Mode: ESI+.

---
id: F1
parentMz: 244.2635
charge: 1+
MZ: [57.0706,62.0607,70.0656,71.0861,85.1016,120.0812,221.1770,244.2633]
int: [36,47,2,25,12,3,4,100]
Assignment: Likely formula C15H33NO ([M+H]+, ion C15H34NO+). Eluted at 5.0 min.
Peak formulas, by exact mass: 57.0706 = C4H9+; 62.0607 = C2H8NO+; 70.0656 = C4H8N+; 71.0861 = C5H11+; 85.1016 = C6H13+; 244.2633 = C15H34NO+ precursor
Ranked candidates for C15H33NO [M+H]+: 2-(tridecan-2-ylamino)ethanol, CCCCCCCCCCCC(C)NCCO 0.16; none of these 0.84

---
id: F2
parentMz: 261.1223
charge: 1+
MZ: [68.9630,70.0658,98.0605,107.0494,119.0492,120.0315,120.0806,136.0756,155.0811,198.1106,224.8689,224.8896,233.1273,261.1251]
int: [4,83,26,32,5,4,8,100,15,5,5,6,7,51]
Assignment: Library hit: cyclo(tyrosyl-prolyl); C14H16N2O3; [M+H]+; O=C1C(Cc2ccc(O)cc2)N=C(O)C2CCCN12. Eluted at 5.0 min.
Peak formulas, by exact mass: 70.0658 = C4H8N+ pyrrolinium (proline/pyrrolidine immonium); 98.0605 = C5H8NO+; 107.0494 = C7H7O+ hydroxybenzyl; 119.0492 = C8H7O+; 136.0756 = C8H10NO+ tyrosine immonium; 155.0811 = C7H11N2O2+; 261.1251 = C14H17N2O3+ precursor

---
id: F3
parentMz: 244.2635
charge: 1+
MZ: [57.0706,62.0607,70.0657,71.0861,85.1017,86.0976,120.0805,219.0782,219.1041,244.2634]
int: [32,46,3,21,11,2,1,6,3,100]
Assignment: Likely formula C15H33NO ([M+H]+, ion C15H34NO+). Eluted at 5.1 min.
Peak formulas, by exact mass: 57.0706 = C4H9+; 62.0607 = C2H8NO+; 70.0657 = C4H8N+; 71.0861 = C5H11+; 85.1017 = C6H13+; 244.2634 = C15H34NO+ precursor
Ranked candidates for C15H33NO [M+H]+: 2-(tridecan-2-ylamino)ethanol, CCCCCCCCCCCC(C)NCCO 0.16; none of these 0.84

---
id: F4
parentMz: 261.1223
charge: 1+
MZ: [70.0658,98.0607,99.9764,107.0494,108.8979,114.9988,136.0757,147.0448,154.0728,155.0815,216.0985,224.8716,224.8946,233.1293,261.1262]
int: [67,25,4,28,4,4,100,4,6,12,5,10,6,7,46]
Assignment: Putatively cyclo(tyrosyl-prolyl) (C14H16N2O3, [M+H]+): O=C1C(Cc2ccc(O)cc2)N=C(O)C2CCCN12. Eluted at 5.1 min.
Peak formulas, by exact mass: 70.0658 = C4H8N+ pyrrolinium (proline/pyrrolidine immonium); 98.0607 = C5H8NO+; 107.0494 = C7H7O+ hydroxybenzyl; 136.0757 = C8H10NO+ tyrosine immonium; 147.0448 = C9H7O2+; 155.0815 = C7H11N2O2+; 233.1293 = C13H17N2O2+; 261.1262 = C14H17N2O3+ precursor

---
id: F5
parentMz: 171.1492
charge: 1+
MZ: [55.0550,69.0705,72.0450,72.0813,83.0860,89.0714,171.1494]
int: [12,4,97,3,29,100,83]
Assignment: Likely formula C9H18N2O ([M+H]+, ion C9H19N2O+). Eluted at 5.1 min.
Peak formulas, by exact mass: 55.0550 = C4H7+; 72.0450 = C3H6NO+; 83.0860 = C6H11+; 89.0714 = C3H9N2O+; 171.1494 = C9H19N2O+ precursor
Ranked candidates for C9H18N2O [M+H]+: 3-Cyclohexyl-1,1-dimethylurea, CN(C)C(=O)NC1CCCCC1 0.28; none of these 0.72

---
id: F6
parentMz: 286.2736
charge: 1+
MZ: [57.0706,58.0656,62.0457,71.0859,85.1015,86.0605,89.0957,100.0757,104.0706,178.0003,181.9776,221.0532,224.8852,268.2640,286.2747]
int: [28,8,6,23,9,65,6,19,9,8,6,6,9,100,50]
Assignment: Likely formula C17H35NO2 ([M+H]+, ion C17H36NO2+). Eluted at 5.2 min.
Peak formulas, by exact mass: 57.0706 = C4H9+; 58.0656 = C3H8N+; 71.0859 = C5H11+; 85.1015 = C6H13+; 86.0605 = C4H8NO+; 89.0957 = C5H13O+; 100.0757 = C5H10NO+; 104.0706 = C4H10NO2+; 268.2640 = C17H34NO+; 286.2747 = C17H36NO2+ precursor

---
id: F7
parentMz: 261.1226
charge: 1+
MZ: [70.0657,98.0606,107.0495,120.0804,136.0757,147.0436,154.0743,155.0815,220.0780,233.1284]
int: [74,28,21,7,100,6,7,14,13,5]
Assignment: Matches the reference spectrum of cyclo(tyrosyl-prolyl). Formula C14H16N2O3, ion [M+H]+, structure C1CCC2C(O)=NC(Cc3ccc(O)cc3)C(=O)N12. Eluted at 5.2 min.
Peak formulas, by exact mass: 70.0657 = C4H8N+ pyrrolinium (proline/pyrrolidine immonium); 98.0606 = C5H8NO+; 107.0495 = C7H7O+ hydroxybenzyl; 136.0757 = C8H10NO+ tyrosine immonium; 147.0436 = C9H7O2+; 155.0815 = C7H11N2O2+; 233.1284 = C13H17N2O2+

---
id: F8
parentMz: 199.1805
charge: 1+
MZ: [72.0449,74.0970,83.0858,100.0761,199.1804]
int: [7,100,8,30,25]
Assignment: Likely formula C11H22N2O ([M+H]+, ion C11H23N2O+). Eluted at 5.3 min.
Peak formulas, by exact mass: 72.0449 = C3H6NO+; 74.0970 = C4H12N+; 83.0858 = C6H11+; 100.0761 = C5H10NO+; 199.1804 = C11H23N2O+ precursor
Ranked candidates for C11H22N2O [M+H]+: 3-cyclohexyl-1,1-diethylurea, CCN(CC)C(=O)NC1CCCCC1 0.20; none of these 0.80

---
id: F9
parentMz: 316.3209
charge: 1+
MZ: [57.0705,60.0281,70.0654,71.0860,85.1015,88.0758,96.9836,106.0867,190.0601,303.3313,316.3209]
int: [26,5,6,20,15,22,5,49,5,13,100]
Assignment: Ion formula C19H42NO2+; adduct and structure open. Eluted at 5.3 min.
Peak formulas, by exact mass: 57.0705 = C4H9+; 71.0860 = C5H11+; 85.1015 = C6H13+; 316.3209 = C19H42NO2+ precursor

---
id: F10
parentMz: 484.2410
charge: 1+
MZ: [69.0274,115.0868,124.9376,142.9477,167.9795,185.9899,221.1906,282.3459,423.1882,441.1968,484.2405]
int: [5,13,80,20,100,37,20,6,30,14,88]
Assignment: Not annotated. Eluted at 5.3 min.

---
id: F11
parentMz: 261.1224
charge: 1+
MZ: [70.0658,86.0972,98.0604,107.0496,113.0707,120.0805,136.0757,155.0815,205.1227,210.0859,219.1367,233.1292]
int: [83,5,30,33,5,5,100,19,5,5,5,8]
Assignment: cyclo(tyrosyl-prolyl), C14H16N2O3, [M+H]+, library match (level 2). SMILES O=C1C(Cc2ccc(O)cc2)N=C(O)C2CCCN12 Regioisomers cannot be ruled out by MS2. Eluted at 5.3 min.
Peak formulas, by exact mass: 70.0658 = C4H8N+ pyrrolinium (proline/pyrrolidine immonium); 98.0604 = C5H8NO+; 107.0496 = C7H7O+ hydroxybenzyl; 113.0707 = C5H9N2O+; 136.0757 = C8H10NO+ tyrosine immonium; 155.0815 = C7H11N2O2+; 233.1292 = C13H17N2O2+

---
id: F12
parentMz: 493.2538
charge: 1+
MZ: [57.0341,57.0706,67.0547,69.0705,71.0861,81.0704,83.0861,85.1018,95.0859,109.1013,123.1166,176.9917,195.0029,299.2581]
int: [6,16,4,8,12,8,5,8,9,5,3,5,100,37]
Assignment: [M+Na]+ of LPG 15:0, C21H43O9P. Eluted at 5.3 min.
Peak formulas, by exact mass: 57.0341 = C3H5O+; 57.0706 = C4H9+; 69.0705 = C5H9+; 71.0861 = C5H11+; 81.0704 = C6H9+; 83.0861 = C6H11+; 85.1018 = C6H13+; 95.0859 = C7H11+; 109.1013 = C8H13+; 176.9917 = C3H7NaO5P+; 195.0029 = C3H9NaO6P+; 299.2581 = C18H35O3+

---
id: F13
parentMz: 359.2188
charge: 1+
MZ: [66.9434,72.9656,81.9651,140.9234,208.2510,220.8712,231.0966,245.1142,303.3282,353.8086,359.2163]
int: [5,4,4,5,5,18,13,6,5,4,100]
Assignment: No confident match or formula. Eluted at 5.4 min.

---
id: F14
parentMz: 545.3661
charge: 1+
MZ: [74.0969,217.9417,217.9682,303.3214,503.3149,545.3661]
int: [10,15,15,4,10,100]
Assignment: No annotation. Eluted at 5.5 min.

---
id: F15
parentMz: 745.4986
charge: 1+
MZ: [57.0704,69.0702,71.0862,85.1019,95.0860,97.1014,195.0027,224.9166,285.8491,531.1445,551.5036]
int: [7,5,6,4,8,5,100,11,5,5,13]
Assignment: Likely formula C38H75O10P ([M+Na]+, ion C38H75NaO10P+). Class: Glycerophospholipids. Eluted at 5.5 min.
Peak formulas, by exact mass: 57.0704 = C4H9+; 69.0702 = C5H9+; 71.0862 = C5H11+; 85.1019 = C6H13+; 95.0860 = C7H11+; 97.1014 = C7H13+; 195.0027 = C3H9NaO6P+; 551.5036 = C35H67O4+

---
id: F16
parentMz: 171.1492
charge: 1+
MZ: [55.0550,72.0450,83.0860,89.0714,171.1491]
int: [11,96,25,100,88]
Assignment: Likely formula C9H18N2O ([M+H]+, ion C9H19N2O+). Eluted at 5.5 min.
Peak formulas, by exact mass: 55.0550 = C4H7+; 72.0450 = C3H6NO+; 83.0860 = C6H11+; 89.0714 = C3H9N2O+; 171.1491 = C9H19N2O+ precursor
Ranked candidates for C9H18N2O [M+H]+: 3-Cyclohexyl-1,1-dimethylurea, CN(C)C(=O)NC1CCCCC1 0.28; none of these 0.72

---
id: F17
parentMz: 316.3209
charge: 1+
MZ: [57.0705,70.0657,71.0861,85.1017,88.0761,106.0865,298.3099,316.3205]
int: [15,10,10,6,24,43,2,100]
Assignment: Ion formula C19H42NO2+; adduct and structure open. Eluted at 5.5 min.
Peak formulas, by exact mass: 57.0705 = C4H9+; 71.0861 = C5H11+; 85.1017 = C6H13+; 298.3099 = C19H40NO+; 316.3205 = C19H42NO2+ precursor

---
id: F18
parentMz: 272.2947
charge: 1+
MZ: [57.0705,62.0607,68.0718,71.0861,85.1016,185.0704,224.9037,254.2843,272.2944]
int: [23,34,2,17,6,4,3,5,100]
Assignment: Likely formula C17H37NO ([M+H]+, ion C17H38NO+). Eluted at 5.5 min.
Peak formulas, by exact mass: 57.0705 = C4H9+; 62.0607 = C2H8NO+; 71.0861 = C5H11+; 85.1016 = C6H13+; 254.2843 = C17H36N+; 272.2944 = C17H38NO+ precursor
Ranked candidates for C17H37NO [M+H]+: CCCCCCCCCCCCCC(C)NCCO (in silico) 0.12; 2-pentadecoxyethanamine, CCCCCCCCCCCCCCCOCCN 0.10; none of these 0.78

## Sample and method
Species: Bacillus subtilis
MS platform: Q Exactive HF
Preparation in this study: Bacterial cultures with pooled xenobiotics sampled at several time points; LC-MS/MS on a Q Exactive HF.
This injection: method: Q Exactive HF; time: time point 9
Title: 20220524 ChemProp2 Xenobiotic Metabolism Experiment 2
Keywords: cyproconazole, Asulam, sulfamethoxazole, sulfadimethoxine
